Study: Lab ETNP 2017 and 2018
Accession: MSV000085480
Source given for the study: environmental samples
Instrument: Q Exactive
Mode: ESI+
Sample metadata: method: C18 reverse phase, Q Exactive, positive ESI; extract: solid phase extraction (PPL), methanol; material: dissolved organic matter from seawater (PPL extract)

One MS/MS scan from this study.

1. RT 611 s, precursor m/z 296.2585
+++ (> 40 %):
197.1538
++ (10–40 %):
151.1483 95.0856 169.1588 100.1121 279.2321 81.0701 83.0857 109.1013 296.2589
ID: Assigned ions: 279.2321 C18H31O2+, 197.1538 C12H21O2+, 169.1588 C11H21O+, 151.1483 C11H19+, 100.1121 C6H14N+, 95.0856 C7H11+. Composition C18H34NO2+; not identified further. (p = 0.98)
